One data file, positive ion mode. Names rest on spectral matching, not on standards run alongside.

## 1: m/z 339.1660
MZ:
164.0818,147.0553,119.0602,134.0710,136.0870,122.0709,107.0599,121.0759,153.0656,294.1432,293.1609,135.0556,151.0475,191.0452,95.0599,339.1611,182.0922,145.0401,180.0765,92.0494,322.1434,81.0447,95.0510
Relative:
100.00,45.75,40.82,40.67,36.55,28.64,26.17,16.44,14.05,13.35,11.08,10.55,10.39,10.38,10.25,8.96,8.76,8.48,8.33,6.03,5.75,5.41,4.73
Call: C15H23N4O5+; most likely C15H22N4O5 as [M+H]+. No structure assigned. Class: Carboxylic acids and derivatives. Estimated probability 0.91. Retention 534 s. CE 50.
Annotated peaks: 81.0447 C4H5N2+; 92.0494 C6H6N+; 95.0599 C5H7N2+; 107.0599 C6H7N2+; 119.0602 C7H7N2+; 121.0759 C7H9N2+; 122.0709 C6H8N3+; 134.0710 C7H8N3+; 135.0556 C7H7N2O+; 136.0870 C7H10N3+; 145.0401 C8H5N2O+; 147.0553 C8H7N2O+; 153.0656 C7H9N2O2+; 164.0818 C8H10N3O+; 180.0765 C8H10N3O2+; 182.0922 C8H12N3O2+; 191.0452 C9H7N2O3+; 293.1609 C14H21N4O3+

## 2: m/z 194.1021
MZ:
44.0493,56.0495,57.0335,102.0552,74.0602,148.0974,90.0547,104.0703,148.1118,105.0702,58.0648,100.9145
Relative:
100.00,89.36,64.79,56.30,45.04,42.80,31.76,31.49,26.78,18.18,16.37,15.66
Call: C7H16NO5+; most likely C7H15NO5 as [M+H]+. No structure assigned. Class: Carboxylic acids and derivatives. Estimated probability 0.95. Retention 513 s. CE 50.
Annotated peaks: 44.0493 C2H6N+; 56.0495 C3H6N+; 57.0335 C3H5O+; 58.0648 C3H8N+; 74.0602 C3H8NO+; 90.0547 C3H8NO2+; 102.0552 C4H8NO2+; 104.0703 C4H10NO2+; 148.0974 C6H14NO3+
Possible structures for C7H15NO5 [M+H]+ (probability): CC(NCC(O)C(O)CO)C(=O)O (0.32); CC(NC(CO)(CO)CO)C(=O)O (0.16); CC(O)C(=O)NC(CO)(CO)CO (0.04); something else (0.48)

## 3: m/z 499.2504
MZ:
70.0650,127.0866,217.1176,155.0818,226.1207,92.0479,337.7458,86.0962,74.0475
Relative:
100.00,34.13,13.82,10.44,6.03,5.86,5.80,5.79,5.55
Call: C21H35N6O8+; most likely C21H34N6O8 as [M+H]+. No structure assigned. Class: Polypeptides. Estimated probability 0.97. Retention 527 s. CE 50.
Annotated peaks: 70.0650 C4H8N+; 86.0962 C5H12N+; 127.0866 C6H11N2O+; 155.0818 C7H11N2O2+; 217.1176 C9H17N2O4+

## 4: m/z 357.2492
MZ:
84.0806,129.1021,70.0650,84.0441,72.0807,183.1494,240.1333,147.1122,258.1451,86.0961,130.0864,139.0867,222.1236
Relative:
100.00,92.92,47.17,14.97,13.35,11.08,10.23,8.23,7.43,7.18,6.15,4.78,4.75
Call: C17H33N4O4+; most likely C17H32N4O4 as [M+H]+. No structure assigned. Estimated probability 0.99. Retention 526 s. CE 50.
Annotated peaks: 70.0650 C4H8N+; 72.0807 C4H10N+; 84.0441 C4H6NO+; 84.0806 C5H10N+; 86.0961 C5H12N+; 129.1021 C6H13N2O+; 130.0864 C6H12NO2+; 139.0867 C7H11N2O+; 147.1122 C6H15N2O2+; 183.1494 C10H19N2O+; 240.1333 C11H18N3O3+; 258.1451 C11H20N3O4+

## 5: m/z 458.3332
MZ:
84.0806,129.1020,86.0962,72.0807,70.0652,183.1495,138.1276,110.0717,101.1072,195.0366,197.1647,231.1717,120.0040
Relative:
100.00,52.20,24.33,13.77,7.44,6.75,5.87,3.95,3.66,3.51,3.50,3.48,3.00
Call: Ion formula C22H44N5O5+; adduct and structure open. Estimated probability 1.00. Retention 516 s. CE 50.
Annotated peaks: 70.0652 C4H8N+; 72.0807 C4H10N+; 84.0806 C5H10N+; 86.0962 C5H12N+; 129.1020 C6H13N2O+; 138.1276 C9H16N+; 183.1495 C10H19N2O+

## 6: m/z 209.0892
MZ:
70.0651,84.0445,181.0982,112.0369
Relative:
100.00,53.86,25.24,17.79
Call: Ion formula C8H14N2NaO3+; adduct and structure open. Another ion of the same compound would help confirm this. Estimated probability 0.98. Retention 522 s. CE 50.
Annotated peaks: 70.0651 C4H8N+; 84.0445 C4H6NO+; 112.0369 C3H7NNaO2+

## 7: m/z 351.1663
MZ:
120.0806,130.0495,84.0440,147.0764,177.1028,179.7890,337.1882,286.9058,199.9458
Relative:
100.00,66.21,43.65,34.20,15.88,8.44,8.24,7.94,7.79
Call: C16H23N4O5+; most likely C16H22N4O5 as [M+H]+. No structure assigned. Estimated probability 1.00. Retention 514 s. CE 50.
Annotated peaks: 84.0440 C4H6NO+; 120.0806 C8H10N+; 130.0495 C5H8NO3+; 147.0764 C5H11N2O3+; 177.1028 C10H13N2O+
Possible structures for C16H22N4O5 [M+H]+ (probability): Gly-Phe-Gln, NCC(=O)NC(Cc1ccccc1)C(=O)NC(CCC(N)=O)C(=O)O (0.15); Phe-Gly-Gln, NC(=O)CCC(NC(=O)CNC(=O)C(N)Cc1ccccc1)C(=O)O (0.06); something else (0.79)

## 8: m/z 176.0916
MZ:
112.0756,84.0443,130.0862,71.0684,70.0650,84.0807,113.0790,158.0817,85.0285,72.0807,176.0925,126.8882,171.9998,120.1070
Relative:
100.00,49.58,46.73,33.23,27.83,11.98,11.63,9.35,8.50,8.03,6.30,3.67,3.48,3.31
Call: C7H13NO4, [M+H]+: CCNC(CCC(=O)O)C(=O)O or an isomer (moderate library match). Retention 530 s. CE 50.
Annotated peaks: 84.0443 C4H6NO+; 84.0807 C5H10N+; 85.0285 C4H5O2+; 112.0756 C6H10NO+; 130.0862 C6H12NO2+; 158.0817 C7H12NO3+; 176.0925 C7H14NO4+ (precursor)

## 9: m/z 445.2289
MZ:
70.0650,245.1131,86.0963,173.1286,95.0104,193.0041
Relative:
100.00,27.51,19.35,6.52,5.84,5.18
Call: C19H33N4O8+; most likely C19H32N4O8 as [M+H]+. No structure assigned. Estimated probability 0.99. Retention 519 s. CE 50.
Annotated peaks: 70.0650 C4H8N+; 86.0963 C5H12N+; 173.1286 C8H17N2O2+; 245.1131 C10H17N2O5+

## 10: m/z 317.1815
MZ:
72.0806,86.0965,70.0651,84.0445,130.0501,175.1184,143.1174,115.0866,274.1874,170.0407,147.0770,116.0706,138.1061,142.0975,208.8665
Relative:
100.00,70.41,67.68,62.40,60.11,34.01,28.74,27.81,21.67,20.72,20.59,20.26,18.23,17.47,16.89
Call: C13H25N4O5+; most likely C13H24N4O5 as [M+H]+. No structure assigned. Estimated probability 0.99. Retention 520 s. CE 50.
Annotated peaks: 70.0651 C4H8N+; 72.0806 C4H10N+; 84.0445 C4H6NO+; 86.0965 C5H12N+; 115.0866 C5H11N2O+; 116.0706 C5H10NO2+; 130.0501 C5H8NO3+; 142.0975 C6H12N3O+; 143.1174 C7H15N2O+; 147.0770 C5H11N2O3+; 175.1184 C6H15N4O2+

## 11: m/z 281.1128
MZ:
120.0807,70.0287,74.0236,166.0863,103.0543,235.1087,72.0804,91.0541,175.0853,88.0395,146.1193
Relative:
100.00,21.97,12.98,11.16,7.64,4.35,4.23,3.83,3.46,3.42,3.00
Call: Tentative: Asp-Phe (C13H16N2O5, [M+H]+), OC(=O)C(Cc1ccccc1)N=C(O)C(N)CC(=O)O, or a close isomer. Compound class: Carboxylic acids and derivatives. Retention 534 s. CE 50.
Annotated peaks: 70.0287 C3H4NO+; 88.0395 C3H6NO2+; 91.0541 C7H7+; 103.0543 C8H7+; 120.0807 C8H10N+; 166.0863 C9H12NO2+

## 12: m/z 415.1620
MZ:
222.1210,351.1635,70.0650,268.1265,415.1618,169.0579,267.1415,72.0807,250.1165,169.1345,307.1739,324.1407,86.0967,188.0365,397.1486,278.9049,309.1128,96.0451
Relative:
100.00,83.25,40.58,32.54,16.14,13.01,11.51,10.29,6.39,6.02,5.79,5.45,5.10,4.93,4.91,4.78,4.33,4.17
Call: C15H28N4NaO6S+; most likely C15H28N4O6S as [M+Na]+. No structure assigned. Class: Polypeptides. Estimated probability 0.97. Retention 530 s. CE 50.
Annotated peaks: 70.0650 C4H8N+; 72.0807 C4H10N+; 86.0967 C5H12N+; 96.0451 C5H6NO+; 169.0579 C5H10N2NaO3+; 222.1210 C9H17N3NaO2+; 250.1165 C10H17N3NaO3+; 267.1415 C10H20N4NaO3+; 268.1265 C10H19N3NaO4+; 307.1739 C13H24N4NaO3+; 324.1407 C14H23NNaO6+; 351.1635 C14H24N4NaO5+; 415.1618 C15H28N4NaO6S+ (precursor)

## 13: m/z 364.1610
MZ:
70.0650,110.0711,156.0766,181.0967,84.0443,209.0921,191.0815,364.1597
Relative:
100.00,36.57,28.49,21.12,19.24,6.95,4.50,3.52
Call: C16H22N5O5+; most likely C16H21N5O5 as [M+H]+. No structure assigned. Class: Polypeptides. Estimated probability 0.92. Retention 526 s. CE 50.
Annotated peaks: 70.0650 C4H8N+; 84.0443 C4H6NO+; 110.0711 C5H8N3+; 156.0766 C6H10N3O2+; 181.0967 C9H13N2O2+; 191.0815 C10H11N2O2+; 209.0921 C10H13N2O3+; 364.1597 C16H22N5O5+ (precursor)
Possible structures (probability): O=C1CCC(C(=O)N2CCCC2C(=O)NC(Cc2cnc[nH]2)C(=O)O)N1 as [M+H]+ (in silico) (0.17); NC(CCC(=O)O)C(=O)N1CCCC1C(=O)NC(Cc1cnc[nH]1)C(=O)O as [M+H-H2O]+ (0.08); O=C1CCC(C(=O)NC(CC2C=NC=N2)C(=O)N2CCCC2C(=O)O)N1 as [M+H]+ (0.03); something else (0.72)

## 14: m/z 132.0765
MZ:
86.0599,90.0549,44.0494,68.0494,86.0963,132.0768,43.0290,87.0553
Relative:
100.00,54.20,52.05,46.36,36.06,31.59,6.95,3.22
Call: Formula C4H9N3O2, ion [M+H]+. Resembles Creatine (CN(CC(=O)O)C(=N)N) but not peak for peak; possibly an isomer. Belongs to Organic acids and derivatives > Carboxylic acids and derivatives. Retention 532 s. CE 50.
Annotated peaks: 87.0553 C3H7N2O+; 90.0549 C3H8NO2+; 132.0768 C4H10N3O2+ (precursor)

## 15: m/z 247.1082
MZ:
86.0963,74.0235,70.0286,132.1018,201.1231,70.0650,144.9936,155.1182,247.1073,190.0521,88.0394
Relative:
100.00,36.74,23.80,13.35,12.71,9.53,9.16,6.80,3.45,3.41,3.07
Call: Ion formula C8H20N2NaO3S+; adduct and structure open. Class: Organic sulfonic acids and derivatives. Another ion of the same compound would help confirm this. Estimated probability 0.97. Retention 509 s. CE 50.
Annotated peaks: 70.0286 C3H4NO+; 70.0650 C4H8N+; 74.0235 C2H4NO2+; 86.0963 C5H12N+; 132.1018 C6H14NO2+; 144.9936 C3H6NaO3S+; 155.1182 C8H15N2O+; 247.1073 C8H20N2NaO3S+ (precursor)

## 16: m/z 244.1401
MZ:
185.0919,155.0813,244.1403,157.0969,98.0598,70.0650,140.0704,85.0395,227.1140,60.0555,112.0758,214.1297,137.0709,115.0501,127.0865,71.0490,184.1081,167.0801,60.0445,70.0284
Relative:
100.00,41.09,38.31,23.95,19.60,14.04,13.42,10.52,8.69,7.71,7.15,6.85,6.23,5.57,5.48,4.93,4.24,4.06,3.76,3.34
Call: C9H18N5O3+; most likely C9H17N5O3 as [M+H]+. No structure assigned. Class: Carboxylic acids and derivatives. Estimated probability 0.99. Retention 535 s. CE 50.
Annotated peaks: 70.0650 C4H8N+; 71.0490 C4H7O+; 85.0395 C3H5N2O+; 98.0598 C5H8NO+; 112.0758 C6H10NO+; 115.0501 C4H7N2O2+; 127.0865 C6H11N2O+; 137.0709 C7H9N2O+; 140.0704 C7H10NO2+; 155.0813 C7H11N2O2+; 157.0969 C7H13N2O2+; 184.1081 C8H14N3O2+; 185.0919 C8H13N2O3+; 214.1297 C8H16N5O2+; 227.1140 C9H15N4O3+; 244.1403 C9H18N5O3+ (precursor)

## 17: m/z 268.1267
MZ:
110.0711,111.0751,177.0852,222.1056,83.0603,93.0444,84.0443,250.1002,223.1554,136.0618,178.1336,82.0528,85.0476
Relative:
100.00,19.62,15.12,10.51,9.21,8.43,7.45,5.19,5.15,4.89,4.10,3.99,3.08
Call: C10H19N3NaO4+; most likely C10H19N3O4 as [M+Na]+. No structure assigned. Another ion of the same compound would help confirm this. Estimated probability 0.92. Retention 518 s. CE 50.
Annotated peaks: 83.0603 C4H7N2+; 84.0443 C4H6NO+; 93.0444 C5H5N2+; 110.0711 C5H8N3+

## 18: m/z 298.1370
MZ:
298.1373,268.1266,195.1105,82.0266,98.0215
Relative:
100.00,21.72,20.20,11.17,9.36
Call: C11H21N3NaO5+; most likely C11H21N3O5 as [M+Na]+. No structure assigned. Estimated probability 0.99. Retention 512 s. CE 50.
Annotated peaks: 82.0266 C2H5NNaO+; 98.0215 C2H5NNaO2+; 195.1105 C8H16N2NaO2+; 268.1266 C10H19N3NaO4+; 298.1373 C11H21N3NaO5+ (precursor)
Possible structures for C11H21N3O5 [M+Na]+ (probability): Ser-Ile-Gly, CCC(C)C(NC(=O)C(N)CO)C(=O)NCC(=O)O (0.08); Ser-Leu-Gly, CC(C)CC(NC(=O)C(N)CO)C(=O)NCC(=O)O (0.04); something else (0.88)

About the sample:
Organism: Escherichia coli
Acquired on: Thermo Orbitrap Exploris 240
Treatment: untreated growth control
Time: 0 h
Strain: clinical isolate
Material: culture supernatant
Title: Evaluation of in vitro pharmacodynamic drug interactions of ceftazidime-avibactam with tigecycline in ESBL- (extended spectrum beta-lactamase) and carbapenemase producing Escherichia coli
